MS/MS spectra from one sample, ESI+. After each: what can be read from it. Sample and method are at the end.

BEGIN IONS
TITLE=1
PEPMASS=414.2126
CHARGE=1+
379.175 100 C20H27O7+ (H2O + NH3 lost)
361.164 55 C20H25O6+ (2 H2O + NH3 lost)
333.170 49 C19H25O5+ (CH7NO3 lost)
397.189 48
365.160 37 C19H25O7+ (CH7NO lost)
351.181 36 C19H27O6+ (CH5NO2 lost)
301.143 35 C18H21O4+ (C2H11NO4 lost)
319.154 32 C18H23O5+ (C2H9NO3 lost)
361.201 30
315.159 29 C19H23O4+ (CH9NO4 lost)
107.086 28 C8H11+
347.149 27 C19H23O6+ (CH9NO2 lost)
85.065 26 C5H9O+
123.080 25 C8H11O+
109.065 25 C7H9O+
337.164 25 C18H25O6+ (C2H7NO2 lost)
273.148 24 C17H21O3+ (C3H11NO5 lost)
121.101 24 C9H13+
END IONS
C20H32NO8+; most likely C20H28O8 as [M+NH4]+. No structure assigned. Retention 412 s.

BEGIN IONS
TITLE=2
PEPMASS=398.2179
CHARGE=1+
157.086 100 C8H13O3+
363.180 98 C20H27O6+ (H2O + NH3 lost)
139.075 67 C8H11O2+
345.170 62 C20H25O5+ (2 H2O + NH3 lost)
381.192 51 C20H29O7+ (NH3 lost)
317.175 49 C19H25O4+ (CH7NO3 lost)
303.159 42 C18H23O4+ (C2H9NO3 lost)
299.164 38 C19H23O3+ (CH9NO4 lost)
363.142 37
321.170 35 C18H25O5+ (C2H7NO2 lost)
335.185 30 C19H27O5+ (CH5NO2 lost)
381.153 27
165.091 26 C10H13O2+
349.165 25 C19H25O6+ (CH7NO lost)
285.149 23 C18H21O3+ (C2H11NO4 lost)
335.148 21 C18H23O6+ (C2H9NO lost)
317.139 21 C18H21O5+ (C2H11NO2 lost)
109.065 20 C7H9O+
END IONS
C20H32NO7+; most likely C20H28O7 as [M+NH4]+. No structure assigned. Retention 411 s.

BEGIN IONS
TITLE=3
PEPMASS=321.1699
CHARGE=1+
321.170 100 C18H25O5+ (precursor)
303.159 63 C18H23O4+ (H2O lost)
139.076 45 C8H11O2+ (C10H14O3 lost)
285.149 35 C18H21O3+ (2 H2O lost)
257.154 34 C17H21O2+ (CH2O2 + H2O lost)
275.164 34 C17H23O3+ (CH2O2 lost)
111.081 30 C7H11O+
243.139 30
261.148 25 C16H21O3+ (C2H4O2 lost)
157.086 22 C8H13O3+ (C10H12O2 lost)
215.143 21 C15H19O+ (C3H6O4 lost)
171.117 20 C13H15+ (C5H10O5 lost)
109.065 19 C7H9O+
105.070 19 C8H9+
95.086 19 C7H11+
187.112 18 C13H15O+ (C5H10O4 lost)
119.086 18 C9H11+
161.096 18 C11H13O+ (C7H12O4 lost)
END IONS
Ion formula C18H25O5+; adduct and structure open. Retention 413 s.

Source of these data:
Source given for the study: Ocean Environmental Samples
Instrument: Q Exactive
Study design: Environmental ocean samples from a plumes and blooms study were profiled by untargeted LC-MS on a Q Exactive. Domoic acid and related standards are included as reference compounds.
This injection: method: Q Exactive LC-MS
Study: 220420 PlumesBlooms EnvMetabOrbi
Accession: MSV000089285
